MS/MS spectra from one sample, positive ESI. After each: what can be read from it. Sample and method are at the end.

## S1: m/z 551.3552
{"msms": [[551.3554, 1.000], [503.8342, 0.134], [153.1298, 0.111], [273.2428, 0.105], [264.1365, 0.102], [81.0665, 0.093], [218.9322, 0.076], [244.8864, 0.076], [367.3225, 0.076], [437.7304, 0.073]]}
Unassigned. Observed at 17.4 min.

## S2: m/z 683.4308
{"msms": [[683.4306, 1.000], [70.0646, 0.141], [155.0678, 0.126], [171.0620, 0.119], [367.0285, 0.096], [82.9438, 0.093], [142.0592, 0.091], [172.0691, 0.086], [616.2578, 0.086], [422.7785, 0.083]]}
No confident match or formula. Observed at 17.3 min.

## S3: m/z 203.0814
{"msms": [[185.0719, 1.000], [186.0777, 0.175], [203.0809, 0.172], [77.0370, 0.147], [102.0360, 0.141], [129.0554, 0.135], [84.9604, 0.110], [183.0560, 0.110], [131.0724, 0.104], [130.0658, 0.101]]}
Vasicinone, O=c1c2ccccc2nc2n1CCC2O or a close isomer (C11H10N2O2, [M+H]+). Likely class: Diazanaphthalenes. Confidence 0.91. Observed at 17.9 min.
Annotated peaks: 130.0658 = C9H8N+ (C2H3NO2 lost) | 131.0724 = C9H9N+• | 185.0719 = C11H9N2O+ (H2O lost) | 203.0809 = C11H11N2O2+ (precursor)
Ranked candidates for C11H10N2O2 [M+H]+: Vasicinone, O=c1c2ccccc2nc2n1CCC2O 43% | not listed 57%

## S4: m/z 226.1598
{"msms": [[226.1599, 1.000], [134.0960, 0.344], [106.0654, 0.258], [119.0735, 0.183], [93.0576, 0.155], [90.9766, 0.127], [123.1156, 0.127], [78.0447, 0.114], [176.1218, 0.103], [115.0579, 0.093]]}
The ion is C16H20N+. Confidence 0.93. Observed at 17.2 min.
Annotated peaks: 93.0576 = C6H7N+• | 106.0654 = C7H8N+ | 119.0735 = C8H9N+• | 134.0960 = C9H12N+ (C7H8 lost) | 226.1599 = C16H20N+ (precursor)

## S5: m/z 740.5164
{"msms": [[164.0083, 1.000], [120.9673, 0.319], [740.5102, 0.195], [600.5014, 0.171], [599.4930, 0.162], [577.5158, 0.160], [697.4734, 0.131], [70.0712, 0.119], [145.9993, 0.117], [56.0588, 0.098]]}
Unknown. Observed at 17.4 min.

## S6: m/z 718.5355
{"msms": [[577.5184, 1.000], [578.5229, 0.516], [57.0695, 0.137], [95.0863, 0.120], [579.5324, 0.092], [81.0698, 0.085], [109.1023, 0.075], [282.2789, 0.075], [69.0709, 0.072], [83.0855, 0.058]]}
Fragments are those of a phosphatidylethanolamine. Mass fits PE 34:1, C39H76NO8P, as [M+H]+. Sum composition; the individual chains are not resolved. Observed at 17.1 min.
Annotated peaks: 57.0695 = C4H9+ | 69.0709 = C5H9+ | 81.0698 = C6H9+ | 83.0855 = C6H11+ | 95.0863 = C7H11+ | 109.1023 = C8H13+ | 282.2789 = C18H36NO+ | 577.5184 = C37H69O4+

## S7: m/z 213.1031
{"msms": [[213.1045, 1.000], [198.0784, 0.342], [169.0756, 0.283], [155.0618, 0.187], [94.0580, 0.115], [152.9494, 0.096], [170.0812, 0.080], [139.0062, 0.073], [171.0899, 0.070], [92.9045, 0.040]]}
No annotation. Observed at 17.5 min.

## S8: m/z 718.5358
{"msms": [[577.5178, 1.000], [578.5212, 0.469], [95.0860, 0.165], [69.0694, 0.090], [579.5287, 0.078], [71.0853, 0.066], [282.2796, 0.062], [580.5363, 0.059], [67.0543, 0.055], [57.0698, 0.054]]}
phosphatidylethanolamine; PE 34:1; C39H76NO8P; [M+H]+. Observed at 17.8 min.
Annotated peaks: 57.0698 = C4H9+ | 67.0543 = C5H7+ | 69.0694 = C5H9+ | 71.0853 = C5H11+ | 95.0860 = C7H11+ | 282.2796 = C18H36NO+ | 577.5178 = C37H69O4+

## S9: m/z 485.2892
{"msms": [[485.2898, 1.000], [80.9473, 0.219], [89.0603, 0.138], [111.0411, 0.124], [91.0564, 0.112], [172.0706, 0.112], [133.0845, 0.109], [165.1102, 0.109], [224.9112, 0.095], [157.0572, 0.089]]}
Unknown. Observed at 17.3 min.

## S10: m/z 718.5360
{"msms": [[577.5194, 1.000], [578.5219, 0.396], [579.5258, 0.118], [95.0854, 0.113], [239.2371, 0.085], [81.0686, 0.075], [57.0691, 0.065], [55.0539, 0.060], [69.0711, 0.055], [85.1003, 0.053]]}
Lipid: PE 34:1 (C39H76NO8P, [M+H]+). Observed at 17.1 min.
Annotated peaks: 55.0539 = C4H7+ | 57.0691 = C4H9+ | 85.1003 = C6H13+ | 95.0854 = C7H11+ | 239.2371 = C16H31O+ | 577.5194 = C37H69O4+

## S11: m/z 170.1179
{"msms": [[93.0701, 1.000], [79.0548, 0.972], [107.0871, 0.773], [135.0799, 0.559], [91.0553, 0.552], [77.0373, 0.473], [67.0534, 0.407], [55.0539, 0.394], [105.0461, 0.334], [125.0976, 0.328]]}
The ion is C9H16NO2+. Confidence 1.00. Observed at 17.6 min.
Annotated peaks: 55.0539 = C4H7+ | 67.0534 = C5H7+ | 79.0548 = C6H7+ (C3H9NO2 lost) | 91.0553 = C7H7+ (C2H9NO2 lost) | 93.0701 = C7H9+ (C2H7NO2 lost) | 135.0799 = C9H11O+ (H2O + NH3 lost)

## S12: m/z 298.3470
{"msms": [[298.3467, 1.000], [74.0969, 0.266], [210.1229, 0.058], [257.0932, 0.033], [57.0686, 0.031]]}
The ion is C20H44N+. Likely class: Organonitrogen compounds. Confidence 1.00. Observed at 17.9 min.
Annotated peaks: 74.0969 = C4H12N+ | 298.3467 = C20H44N+ (precursor)

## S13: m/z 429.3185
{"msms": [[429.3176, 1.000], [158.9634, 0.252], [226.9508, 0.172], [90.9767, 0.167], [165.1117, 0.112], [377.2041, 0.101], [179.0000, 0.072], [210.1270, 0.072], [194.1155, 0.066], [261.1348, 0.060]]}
No annotation. Observed at 17.6 min.

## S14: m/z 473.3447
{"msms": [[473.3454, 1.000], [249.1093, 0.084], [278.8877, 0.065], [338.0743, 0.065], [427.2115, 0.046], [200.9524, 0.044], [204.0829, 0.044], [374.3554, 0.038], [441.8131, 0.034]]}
No annotation. Observed at 17.7 min.

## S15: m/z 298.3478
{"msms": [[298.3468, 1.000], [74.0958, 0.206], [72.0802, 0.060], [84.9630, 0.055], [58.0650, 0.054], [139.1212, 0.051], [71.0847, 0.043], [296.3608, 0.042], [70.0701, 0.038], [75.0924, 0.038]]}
The ion is C20H44N+. Likely class: Organonitrogen compounds. Confidence 0.94. Observed at 17.2 min.
Annotated peaks: 58.0650 = C3H8N+ | 71.0847 = C5H11+ | 72.0802 = C4H10N+ | 74.0958 = C4H12N+ | 298.3468 = C20H44N+ (precursor)

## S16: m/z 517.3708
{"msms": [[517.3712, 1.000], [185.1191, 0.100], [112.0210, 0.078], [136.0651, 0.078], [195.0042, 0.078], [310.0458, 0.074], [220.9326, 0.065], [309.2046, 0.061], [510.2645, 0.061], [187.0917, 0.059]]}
No confident match or formula. Observed at 17.6 min.

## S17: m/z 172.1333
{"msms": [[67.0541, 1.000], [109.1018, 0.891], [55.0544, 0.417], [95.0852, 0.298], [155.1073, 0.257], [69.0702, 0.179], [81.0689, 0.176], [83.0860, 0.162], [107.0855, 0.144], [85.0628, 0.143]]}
The ion is C9H18NO2+. Confidence 1.00. Observed at 17.8 min.
Annotated peaks: 55.0544 = C4H7+ | 67.0541 = C5H7+ | 69.0702 = C5H9+ | 83.0860 = C6H11+ (C3H7NO2 lost) | 95.0852 = C7H11+ (C2H7NO2 lost) | 107.0855 = C8H11+ (CH7NO2 lost) | 109.1018 = C8H13+ (CH5NO2 lost) | 155.1073 = C9H15O2+ (NH3 lost)

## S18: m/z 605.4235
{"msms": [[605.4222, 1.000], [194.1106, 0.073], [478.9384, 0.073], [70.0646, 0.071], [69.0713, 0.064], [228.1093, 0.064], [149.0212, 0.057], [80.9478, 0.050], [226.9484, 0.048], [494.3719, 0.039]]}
Unknown. Observed at 17.7 min.

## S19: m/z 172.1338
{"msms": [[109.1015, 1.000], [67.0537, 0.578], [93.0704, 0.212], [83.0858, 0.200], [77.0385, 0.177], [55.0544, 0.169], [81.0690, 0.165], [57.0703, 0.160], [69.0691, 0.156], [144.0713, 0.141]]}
The ion is C9H18NO2+. Confidence 0.99. Observed at 17.8 min.
Annotated peaks: 55.0544 = C4H7+ | 57.0703 = C4H9+ | 67.0537 = C5H7+ | 69.0691 = C5H9+ | 77.0385 = C6H5+ (C3H13NO2 lost) | 81.0690 = C6H9+ (C3H9NO2 lost) | 83.0858 = C6H11+ (C3H7NO2 lost) | 93.0704 = C7H9+ (C2H9NO2 lost) | 109.1015 = C8H13+ (CH5NO2 lost)

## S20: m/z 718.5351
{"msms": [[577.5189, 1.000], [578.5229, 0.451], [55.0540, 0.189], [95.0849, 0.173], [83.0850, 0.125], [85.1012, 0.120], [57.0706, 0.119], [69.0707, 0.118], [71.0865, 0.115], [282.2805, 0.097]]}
[M+H]+ of PE 34:1, C39H76NO8P (rule-based lipid annotation). Observed at 17.6 min.
Annotated peaks: 55.0540 = C4H7+ | 57.0706 = C4H9+ | 69.0707 = C5H9+ | 71.0865 = C5H11+ | 83.0850 = C6H11+ | 85.1012 = C6H13+ | 95.0849 = C7H11+ | 282.2805 = C18H36NO+ | 577.5189 = C37H69O4+

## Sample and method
Source: Pseudomonas aeruginosa
Instrument: timsTOF Pro
This injection: method: reversed-phase C18 LC-MS, ESI positive, timsTOF Pro; medium: LB medium; extract: methanol; strain: isolate CH4528; material: bacterial cell pellet; time: grown to OD600 about 2
Dataset: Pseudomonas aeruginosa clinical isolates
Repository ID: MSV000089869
